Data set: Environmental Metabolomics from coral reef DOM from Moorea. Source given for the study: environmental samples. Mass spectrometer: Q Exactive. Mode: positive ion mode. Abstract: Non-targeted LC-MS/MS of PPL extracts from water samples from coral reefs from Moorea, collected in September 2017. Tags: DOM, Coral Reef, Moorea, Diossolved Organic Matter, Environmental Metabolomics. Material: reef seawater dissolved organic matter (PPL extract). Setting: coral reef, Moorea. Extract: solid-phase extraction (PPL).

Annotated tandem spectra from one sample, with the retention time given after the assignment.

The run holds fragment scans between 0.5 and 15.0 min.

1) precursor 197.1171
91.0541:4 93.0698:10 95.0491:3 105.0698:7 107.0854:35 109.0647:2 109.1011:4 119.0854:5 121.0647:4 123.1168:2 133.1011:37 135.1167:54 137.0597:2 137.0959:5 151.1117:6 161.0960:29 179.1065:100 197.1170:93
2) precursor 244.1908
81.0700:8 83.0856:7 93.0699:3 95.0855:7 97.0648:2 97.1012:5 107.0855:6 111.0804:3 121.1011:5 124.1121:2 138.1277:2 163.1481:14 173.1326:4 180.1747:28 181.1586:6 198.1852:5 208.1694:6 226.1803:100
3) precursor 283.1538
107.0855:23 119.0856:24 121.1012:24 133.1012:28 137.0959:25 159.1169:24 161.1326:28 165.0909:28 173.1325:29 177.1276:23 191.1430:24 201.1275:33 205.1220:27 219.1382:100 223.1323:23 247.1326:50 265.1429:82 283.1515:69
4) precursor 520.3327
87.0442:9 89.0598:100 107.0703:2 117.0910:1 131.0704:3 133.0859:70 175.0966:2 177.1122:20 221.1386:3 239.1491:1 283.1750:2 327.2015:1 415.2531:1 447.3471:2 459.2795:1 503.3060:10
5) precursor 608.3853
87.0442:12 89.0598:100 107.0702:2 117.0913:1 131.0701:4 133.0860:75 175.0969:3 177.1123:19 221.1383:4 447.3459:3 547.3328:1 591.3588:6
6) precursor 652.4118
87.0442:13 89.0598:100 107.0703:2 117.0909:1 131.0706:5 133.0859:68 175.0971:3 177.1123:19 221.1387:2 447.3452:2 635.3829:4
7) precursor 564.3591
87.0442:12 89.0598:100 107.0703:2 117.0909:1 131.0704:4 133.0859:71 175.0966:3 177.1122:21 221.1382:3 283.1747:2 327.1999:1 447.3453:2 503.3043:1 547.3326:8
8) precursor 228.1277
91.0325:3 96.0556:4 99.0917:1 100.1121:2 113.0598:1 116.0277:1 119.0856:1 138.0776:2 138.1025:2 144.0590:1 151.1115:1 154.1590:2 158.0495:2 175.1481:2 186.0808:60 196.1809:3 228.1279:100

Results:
1 (197.1171): Putatively Loliolide (C11H16O3, [M+H]+): CC1(C)CC(O)CC2(C)OC(=O)C=C12. Belongs to Organoheterocyclic compounds > Benzofurans. Retention time: 4.92 min.
Annotated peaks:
m/z 91.0541 C7H7+
m/z 93.0698 C7H9+
m/z 95.0491 C6H7O+
m/z 105.0698 C8H9+ loss of C3H8O3
m/z 107.0854 C8H11+ loss of C3H6O3
m/z 109.0647 C7H9O+ loss of C4H8O2
m/z 109.1011 C8H13+ loss of C3H4O3
m/z 119.0854 C9H11+ loss of C2H6O3
m/z 121.0647 C8H9O+ loss of C3H8O2
m/z 123.1168 C9H15+ loss of C2H2O3
m/z 133.1011 C10H13+ loss of CH2O2 + H2O
m/z 135.1167 C10H15+ loss of CH2O3
m/z 137.0597 C8H9O2+ loss of C3H8O
m/z 137.0959 C9H13O+ loss of C2H4O2
m/z 151.1117 C10H15O+ loss of CH2O2
m/z 161.0960 C11H13O+ loss of 2 H2O
m/z 179.1065 C11H15O2+ loss of H2O
m/z 197.1170 precursor
2 (244.1908): [M+H]+ of N-Undecanoylglycine (C13H25NO3); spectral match. CCCCCCCCCCC(=O)NCC(=O)O The spectrum does not place double bonds or branches. Belongs to Organic acids and derivatives / Carboxylic acids and derivatives. Retention time: 7.37 min.
Annotated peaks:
m/z 81.0700 C6H9+
m/z 83.0856 C6H11+
m/z 95.0855 C7H11+
m/z 97.1012 C7H13+
m/z 107.0855 C8H11+
m/z 111.0804 C7H11O+
m/z 121.1011 C9H13+
m/z 163.1481 C12H19+ loss of CH7NO3
m/z 173.1326 C13H17+ loss of H9NO3
m/z 180.1747 C12H22N+ loss of CH2O2 + H2O
m/z 181.1586 C12H21O+ loss of CH5NO2
m/z 198.1852 C12H24NO+ loss of CH2O2
m/z 226.1803 C13H24NO2+ loss of H2O
3 (283.1538): [M+H]+ of C15H22O5. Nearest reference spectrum artemisinin, O1C(=O)C(C)C2CCC(C)C3CCC4(C)OOC32C1O4; the fit is partial, so an isomer is as likely. Class: Lipids and lipid-like molecules > Prenol lipids. Retention time: 6.01 min.
Annotated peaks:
m/z 107.0855 C8H11+
m/z 121.1012 C9H13+
m/z 133.1012 C10H13+
m/z 159.1169 C12H15+
m/z 165.0909 C10H13O2+
m/z 173.1325 C13H17+
m/z 177.1276 C12H17O+
m/z 191.1430 C13H19O+ loss of C2H4O4
m/z 201.1275 C14H17O+ loss of CH6O4
m/z 205.1220 C13H17O2+ loss of C2H6O3
m/z 219.1382 C14H19O2+ loss of CH2O2 + H2O
m/z 223.1323 C13H19O3+ loss of C2H4O2
m/z 247.1326 C15H19O3+ loss of 2 H2O
m/z 265.1429 C15H21O4+ loss of H2O
m/z 283.1515 precursor
4 (520.3327): C22H46O12, seen as [M+NH4]+. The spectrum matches undecaethylene glycol, OCCOCCOCCOCCOCCOCCOCCOCCOCCOCCOCCO (MSI level 2). Belongs to Organic oxygen compounds > Organooxygen compounds. Retention time: 4.26 min.
Annotated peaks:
m/z 87.0442 C4H7O2+
m/z 89.0598 C4H9O2+ from *CCOCCO
m/z 131.0704 C6H11O3+
m/z 133.0859 C6H13O3+ from *CCOCCOCCO
m/z 175.0966 C8H15O4+
m/z 177.1122 C8H17O4+ from *CCOCCOCCOCCO
m/z 221.1386 C10H21O5+ from *CCOCCOCCOCCOCCO
m/z 503.3060 C22H47O12+ loss of NH3
5 (608.3853): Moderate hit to HO-PEG13-OH, OCCOCCOCCOCCOCCOCCOCCOCCOCCOCCOCCOCCOCCO; C26H54O14 as [M+NH4]+. The formula is firmer than the structure. Retention time: 4.60 min.
Annotated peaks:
m/z 87.0442 C4H7O2+
m/z 89.0598 C4H9O2+
m/z 117.0913 C6H13O2+
m/z 133.0860 C6H13O3+
m/z 177.1123 C8H17O4+
m/z 221.1383 C10H21O5+
6 (652.4118): Tentative: HO-PEG14-OH (C28H58O15, [M+NH4]+), C(COCCOCCOCCOCCOCCOCCO)OCCOCCOCCOCCOCCOCCOCCO, or a close isomer. Retention time: 4.75 min.
Annotated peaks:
m/z 87.0442 C4H7O2+
m/z 89.0598 C4H9O2+
m/z 117.0909 C6H13O2+
m/z 131.0706 C6H11O3+
m/z 133.0859 C6H13O3+
m/z 175.0971 C8H15O4+
m/z 177.1123 C8H17O4+
m/z 221.1387 C10H21O5+
7 (564.3591): dodecaethylene glycol, C24H50O13, [M+NH4]+, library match (level 2). SMILES OCCOCCOCCOCCOCCOCCOCCOCCOCCOCCOCCOCCO. Class: Organic oxygen compounds > Organooxygen compounds. Retention time: 4.44 min.
Annotated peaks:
m/z 87.0442 C4H7O2+
m/z 89.0598 C4H9O2+ from *CCOCCO
m/z 117.0909 C6H13O2+
m/z 131.0704 C6H11O3+
m/z 133.0859 C6H13O3+ from *CCOCCOCCO
m/z 175.0966 C8H15O4+
m/z 177.1122 C8H17O4+ from *CCOCCOCCOCCO
m/z 221.1382 C10H21O5+ from *CCOCCOCCOCCOCCO
m/z 547.3326 C24H51O13+ loss of NH3
8 (228.1277): C9H17N5S, seen as [M+H]+. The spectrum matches Ametryn, CCNc1nc(NC(C)C)nc(SC)n1 (MSI level 2). Belongs to Organoheterocyclic compounds / Triazines. Retention time: 6.35 min.
Annotated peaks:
m/z 91.0325 C2H7N2S+
m/z 96.0556 C4H6N3+
m/z 116.0277 C3H6N3S+
m/z 138.0776 C5H8N5+ loss of C4H10S
m/z 138.1025 C7H12N3+ loss of C2H6N2S
m/z 144.0590 C5H10N3S+ loss of C4H8N2
m/z 186.0808 C6H12N5S+ loss of C3H6
m/z 228.1279 precursor
